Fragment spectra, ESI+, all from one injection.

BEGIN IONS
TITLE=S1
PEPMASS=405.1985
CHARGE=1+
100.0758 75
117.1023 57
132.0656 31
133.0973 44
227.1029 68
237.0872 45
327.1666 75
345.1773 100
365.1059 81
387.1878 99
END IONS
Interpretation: C16H29N4O8+; most likely C16H28N4O8 as [M+H]+. No structure assigned. It comes off at 37 s.
Candidates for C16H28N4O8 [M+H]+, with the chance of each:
  CC(=O)NCCCNC(=O)CC(O)(CC(=O)NCCCN(O)C(C)=O)C(=O)O 0.47
  none of these 0.53
Peak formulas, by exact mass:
  100.0758 C5H10NO+
  117.1023 C5H13N2O+
  132.0656 C5H10NO3+
  133.0973 C5H13N2O2+
  227.1029 C10H15N2O4+
  327.1666 C14H23N4O5+ loss of C2H6O3
  345.1773 C14H25N4O6+ loss of C2H4O2
  387.1878 C16H27N4O7+ loss of H2O

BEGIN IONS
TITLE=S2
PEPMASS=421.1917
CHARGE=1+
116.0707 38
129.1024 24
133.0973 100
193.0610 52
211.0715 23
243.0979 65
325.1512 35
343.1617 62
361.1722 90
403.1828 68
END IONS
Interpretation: Formula C16H28N4O9, ion [M+H]+. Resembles Schizokinen (CC(=O)N(O)CCCNC(=O)CC(O)(CC(=O)NCCCN(O)C(C)=O)C(=O)O) but not peak for peak; possibly an isomer. It comes off at 48 s.
Peak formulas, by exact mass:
  116.0707 C5H10NO2+
  133.0973 C5H13N2O2+
  193.0610 C9H9N2O3+
  211.0715 C9H11N2O4+
  243.0979 C10H15N2O5+
  325.1512 C14H21N4O5+ loss of C2H8O4
  343.1617 C14H23N4O6+ loss of C2H6O3
  361.1722 C14H25N4O7+ loss of C2H4O2
  403.1828 C16H27N4O8+ loss of H2O

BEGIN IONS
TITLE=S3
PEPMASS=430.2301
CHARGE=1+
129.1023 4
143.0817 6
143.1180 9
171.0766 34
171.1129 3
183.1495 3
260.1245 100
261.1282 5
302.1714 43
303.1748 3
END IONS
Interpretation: C18H32N5O7+; most likely C18H31N5O7 as [M+H]+. No structure assigned. It comes off at 80 s.
Peak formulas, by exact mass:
  143.0817 C6H11N2O2+
  143.1180 C7H15N2O+
  171.0766 C7H11N2O3+
  260.1245 C10H18N3O5+
  302.1714 C13H24N3O5+

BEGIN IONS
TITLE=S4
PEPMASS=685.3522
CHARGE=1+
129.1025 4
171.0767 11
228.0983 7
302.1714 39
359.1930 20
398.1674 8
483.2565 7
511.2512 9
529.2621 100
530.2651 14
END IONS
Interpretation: Unknown. It comes off at 122 s.

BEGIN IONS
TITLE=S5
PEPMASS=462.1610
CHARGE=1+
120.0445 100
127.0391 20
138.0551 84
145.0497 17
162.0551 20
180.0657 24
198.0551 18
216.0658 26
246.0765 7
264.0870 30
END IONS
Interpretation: C19H28NO12+; most likely C19H27NO12 as [M+H]+. No structure assigned. It comes off at 125 s.
Peak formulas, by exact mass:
  120.0445 C7H6NO+
  127.0391 C6H7O3+
  138.0551 C7H8NO2+
  145.0497 C6H9O4+
  162.0551 C9H8NO2+
  180.0657 C9H10NO3+
  198.0551 C12H8NO2+
  216.0658 C12H10NO3+
  246.0765 C13H12NO4+
  264.0870 C13H14NO5+

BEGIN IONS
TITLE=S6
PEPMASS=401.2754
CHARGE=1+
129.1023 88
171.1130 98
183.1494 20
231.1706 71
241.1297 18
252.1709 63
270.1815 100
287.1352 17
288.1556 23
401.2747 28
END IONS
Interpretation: C19H37N4O5+; most likely C19H36N4O5 as [M+H]+. No structure assigned. It comes off at 128 s.
Peak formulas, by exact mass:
  171.1130 C8H15N2O2+
  183.1494 C10H19N2O+
  231.1706 C11H23N2O3+
  241.1297 C10H17N4O3+
  252.1709 C13H22N3O2+
  270.1815 C13H24N3O3+
  287.1352 C11H19N4O5+
  288.1556 C12H22N3O5+
  401.2747 C19H37N4O5+ (precursor)

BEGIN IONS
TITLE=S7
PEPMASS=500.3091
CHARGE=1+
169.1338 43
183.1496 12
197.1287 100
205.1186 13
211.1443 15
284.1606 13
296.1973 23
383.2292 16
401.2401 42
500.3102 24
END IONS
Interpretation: C23H42N5O7+; most likely C23H41N5O7 as [M+H]+. No structure assigned. It comes off at 137 s.
Peak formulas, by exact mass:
  169.1338 C9H17N2O+
  183.1496 C10H19N2O+
  197.1287 C10H17N2O2+
  205.1186 C8H17N2O4+
  211.1443 C11H19N2O2+
  284.1606 C13H22N3O4+
  296.1973 C15H26N3O3+
  383.2292 C18H31N4O5+
  401.2401 C18H33N4O6+ loss of C5H9NO
  500.3102 C23H42N5O7+ (precursor)

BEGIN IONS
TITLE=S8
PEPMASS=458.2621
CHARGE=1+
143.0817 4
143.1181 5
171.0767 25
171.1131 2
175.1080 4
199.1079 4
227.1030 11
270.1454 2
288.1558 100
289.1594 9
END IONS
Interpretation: C20H36N5O7+; most likely C20H35N5O7 as [M+H]+. No structure assigned. It comes off at 139 s.
Peak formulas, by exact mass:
  143.0817 C6H11N2O2+
  143.1181 C7H15N2O+
  171.0767 C7H11N2O3+
  175.1080 C7H15N2O3+
  199.1079 C9H15N2O3+
  227.1030 C10H15N2O4+
  288.1558 C12H22N3O5+

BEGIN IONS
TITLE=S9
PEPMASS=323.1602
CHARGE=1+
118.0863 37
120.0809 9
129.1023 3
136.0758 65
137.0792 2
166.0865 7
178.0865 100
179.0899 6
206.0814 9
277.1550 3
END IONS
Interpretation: C16H23N2O5+; most likely C16H22N2O5 as [M+H]+. No structure assigned. Likely class: Carboxylic acids and derivatives. It comes off at 146 s.
Peak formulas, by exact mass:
  118.0863 C5H12NO2+
  120.0809 C8H10N+
  136.0758 C8H10NO+
  166.0865 C9H12NO2+
  178.0865 C10H12NO2+
  206.0814 C11H12NO3+

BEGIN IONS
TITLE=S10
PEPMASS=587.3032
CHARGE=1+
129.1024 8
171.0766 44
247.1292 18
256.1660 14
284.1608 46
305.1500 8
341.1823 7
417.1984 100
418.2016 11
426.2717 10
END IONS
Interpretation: C25H43N6O10+; most likely C25H42N6O10 as [M+H]+. No structure assigned. Likely class: Carboxylic acids and derivatives. It comes off at 151 s.
Peak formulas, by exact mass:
  171.0766 C7H11N2O3+
  247.1292 C10H19N2O5+
  256.1660 C12H22N3O3+
  284.1608 C13H22N3O4+
  417.1984 C17H29N4O8+

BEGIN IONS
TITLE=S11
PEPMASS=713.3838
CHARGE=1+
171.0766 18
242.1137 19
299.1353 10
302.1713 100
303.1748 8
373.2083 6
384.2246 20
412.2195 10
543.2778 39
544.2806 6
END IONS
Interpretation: The ion is C34H54N6NaO9+. This ion alone may not settle the call. It comes off at 163 s.
Peak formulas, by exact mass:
  171.0766 C7H11N2O3+
  242.1137 C10H16N3O4+
  299.1353 C12H19N4O5+
  302.1713 C13H24N3O5+
  373.2083 C16H29N4O6+

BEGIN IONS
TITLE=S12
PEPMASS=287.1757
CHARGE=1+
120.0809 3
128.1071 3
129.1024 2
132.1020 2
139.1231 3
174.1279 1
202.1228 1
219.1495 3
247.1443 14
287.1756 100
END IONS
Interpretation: The ion is C17H23N2O2+. It comes off at 203 s.
Peak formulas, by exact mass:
  120.0809 C8H10N+
  128.1071 C7H14NO+
  132.1020 C6H14NO2+
  139.1231 C8H15N2+
  174.1279 C12H16N+
  202.1228 C13H16NO+ loss of C4H7NO
  219.1495 C13H19N2O+ loss of C4H4O
  247.1443 C14H19N2O2+ loss of C3H4
  287.1756 C17H23N2O2+ (precursor)

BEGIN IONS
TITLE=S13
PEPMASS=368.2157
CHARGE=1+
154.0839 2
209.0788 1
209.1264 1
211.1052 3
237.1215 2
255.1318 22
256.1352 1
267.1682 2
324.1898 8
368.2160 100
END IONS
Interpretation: C16H31N3NaO5+; most likely C16H31N3O5 as [M+Na]+. No structure assigned. It comes off at 206 s.
Candidates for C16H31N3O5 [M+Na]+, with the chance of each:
  Thr-Leu-Leu, CC(C)CC(NC(=O)C(CC(C)C)NC(=O)C(N)C(C)O)C(=O)O 0.19
  Thr-Leu-Ile, CCC(C)C(NC(=O)C(CC(C)C)NC(=O)C(N)C(C)O)C(=O)O 0.03
  none of these 0.78
Peak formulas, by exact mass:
  154.0839 C6H13NNaO2+
  209.0788 C9H14NaO4+
  209.1264 C9H18N2NaO2+
  211.1052 C8H16N2NaO3+
  237.1215 C10H18N2NaO3+
  255.1318 C10H20N2NaO4+
  267.1682 C12H24N2NaO3+
  324.1898 C14H27N3NaO4+ loss of C2H4O
  368.2160 C16H31N3NaO5+ (precursor)

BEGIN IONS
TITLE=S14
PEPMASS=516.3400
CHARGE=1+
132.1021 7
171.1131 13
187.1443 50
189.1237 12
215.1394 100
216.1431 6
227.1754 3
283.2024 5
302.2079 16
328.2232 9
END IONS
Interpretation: C24H46N5O7+; most likely C24H45N5O7 as [M+H]+. No structure assigned. It comes off at 247 s.
Peak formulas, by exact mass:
  132.1021 C6H14NO2+
  171.1131 C8H15N2O2+
  187.1443 C9H19N2O2+
  189.1237 C8H17N2O3+
  215.1394 C10H19N2O3+
  283.2024 C15H27N2O3+
  302.2079 C14H28N3O4+
  328.2232 C16H30N3O4+

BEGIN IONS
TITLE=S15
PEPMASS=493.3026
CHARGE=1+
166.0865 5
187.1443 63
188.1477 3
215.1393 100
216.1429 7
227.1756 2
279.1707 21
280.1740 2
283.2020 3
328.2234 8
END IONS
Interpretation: C25H41N4O6+; most likely C25H40N4O6 as [M+H]+. No structure assigned. It comes off at 264 s.
Peak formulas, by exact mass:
  166.0865 C9H12NO2+
  187.1443 C9H19N2O2+
  215.1393 C10H19N2O3+
  279.1707 C15H23N2O3+
  328.2234 C16H30N3O4+

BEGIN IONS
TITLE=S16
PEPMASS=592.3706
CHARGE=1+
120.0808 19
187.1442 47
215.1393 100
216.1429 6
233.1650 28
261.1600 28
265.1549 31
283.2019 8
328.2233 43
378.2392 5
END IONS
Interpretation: C30H50N5O7+; most likely C30H49N5O7 as [M+H]+. No structure assigned. It comes off at 292 s.
Peak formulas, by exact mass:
  120.0808 C8H10N+
  187.1442 C9H19N2O2+
  215.1393 C10H19N2O3+
  233.1650 C14H21N2O+
  261.1600 C15H21N2O2+
  265.1549 C14H21N2O3+
  283.2019 C15H27N2O3+
  328.2233 C16H30N3O4+
  378.2392 C20H32N3O4+

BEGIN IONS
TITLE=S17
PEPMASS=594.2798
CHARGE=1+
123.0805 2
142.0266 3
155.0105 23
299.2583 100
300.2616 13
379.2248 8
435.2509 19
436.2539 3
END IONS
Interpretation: No confident match or formula. It comes off at 368 s.

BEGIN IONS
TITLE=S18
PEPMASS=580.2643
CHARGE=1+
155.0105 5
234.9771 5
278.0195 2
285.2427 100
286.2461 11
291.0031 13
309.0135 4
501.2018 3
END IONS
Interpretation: The ion is C22H48NO12P2+. It comes off at 386 s.
Peak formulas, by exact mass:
  155.0105 C3H8O5P+
  234.9771 C3H9O8P2+
  285.2427 C17H33O3+
  291.0031 C6H13O9P2+
  309.0135 C6H15O10P2+

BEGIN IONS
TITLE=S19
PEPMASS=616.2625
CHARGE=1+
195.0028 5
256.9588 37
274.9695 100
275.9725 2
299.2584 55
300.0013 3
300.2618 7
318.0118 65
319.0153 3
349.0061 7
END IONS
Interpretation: No confident match or formula. It comes off at 393 s.

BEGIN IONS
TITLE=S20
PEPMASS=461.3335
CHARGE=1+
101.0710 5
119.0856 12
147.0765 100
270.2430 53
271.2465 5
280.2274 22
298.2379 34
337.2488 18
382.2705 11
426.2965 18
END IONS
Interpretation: C22H45N4O6+; most likely C22H41N3O6 as [M+NH4]+. No structure assigned. It comes off at 400 s.
Peak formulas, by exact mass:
  101.0710 C4H9N2O+
  119.0856 C9H11+
  147.0765 C5H11N2O3+
  270.2430 C16H32NO2+
  280.2274 C17H30NO2+
  298.2379 C17H32NO3+
  337.2488 C19H33N2O3+
  382.2705 C20H36N3O4+ loss of C2H9NO2
  426.2965 C22H40N3O5+ loss of H2O + NH3

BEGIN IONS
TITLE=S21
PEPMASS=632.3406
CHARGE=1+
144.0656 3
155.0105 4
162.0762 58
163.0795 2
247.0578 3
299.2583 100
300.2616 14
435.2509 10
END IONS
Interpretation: C27H55NO13P+; most likely C27H54NO13P as [M+H]+. No structure assigned. It comes off at 402 s.
Peak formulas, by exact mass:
  162.0762 C6H12NO4+
  299.2583 C18H35O3+
  435.2509 C21H40O7P+

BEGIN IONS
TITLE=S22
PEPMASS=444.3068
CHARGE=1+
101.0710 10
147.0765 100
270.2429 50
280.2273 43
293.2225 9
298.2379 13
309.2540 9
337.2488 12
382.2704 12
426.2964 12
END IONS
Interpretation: C22H42N3O6+; most likely C22H41N3O6 as [M+H]+. No structure assigned. It comes off at 403 s.
Peak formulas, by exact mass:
  101.0710 C4H9N2O+
  147.0765 C5H11N2O3+
  270.2429 C16H32NO2+
  280.2273 C17H30NO2+
  293.2225 C17H29N2O2+
  298.2379 C17H32NO3+
  309.2540 C18H33N2O2+
  337.2488 C19H33N2O3+
  382.2704 C20H36N3O4+ loss of C2H6O2
  426.2964 C22H40N3O5+ loss of H2O

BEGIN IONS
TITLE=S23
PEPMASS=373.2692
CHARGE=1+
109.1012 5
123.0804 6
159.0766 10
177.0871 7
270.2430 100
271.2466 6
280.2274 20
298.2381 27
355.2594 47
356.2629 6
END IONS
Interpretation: C19H37N2O5+; most likely C19H36N2O5 as [M+H]+. No structure assigned. It comes off at 404 s.
Peak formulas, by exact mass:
  109.1012 C8H13+
  123.0804 C8H11O+
  159.0766 C6H11N2O3+
  177.0871 C6H13N2O4+
  270.2430 C16H32NO2+
  280.2274 C17H30NO2+ loss of C2H7NO3
  298.2381 C17H32NO3+ loss of C2H5NO2
  355.2594 C19H35N2O4+ loss of H2O

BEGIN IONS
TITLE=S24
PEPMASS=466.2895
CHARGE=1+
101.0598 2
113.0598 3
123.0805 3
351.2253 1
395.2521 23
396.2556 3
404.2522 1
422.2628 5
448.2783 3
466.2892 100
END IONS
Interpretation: C22H41N3NaO6+; most likely C22H41N3O6 as [M+Na]+. No structure assigned. Likely class: Carboxylic acids and derivatives. This ion alone may not settle the call. It comes off at 405 s.
Peak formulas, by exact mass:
  101.0598 C5H9O2+
  113.0598 C6H9O2+
  123.0805 C8H11O+
  351.2253 C17H32N2NaO4+
  395.2521 C19H36N2NaO5+ loss of C3H5NO
  404.2522 C20H35N3NaO4+ loss of C2H6O2
  422.2628 C20H37N3NaO5+ loss of C2H4O
  448.2783 C22H39N3NaO5+ loss of H2O
  466.2892 C22H41N3NaO6+ (precursor)

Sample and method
Organism or sample type: Bacillus sp. OK838
Mass spectrometer: Q Exactive
Preparation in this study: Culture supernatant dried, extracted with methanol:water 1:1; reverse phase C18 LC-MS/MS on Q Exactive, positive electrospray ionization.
Strain: Bacillus sp. OK838
Extract: methanol-water (1:1)
Method: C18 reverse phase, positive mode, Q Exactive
Medium: R2A
Material: culture supernatant
Dataset: Populus trees 153 microbial isolates
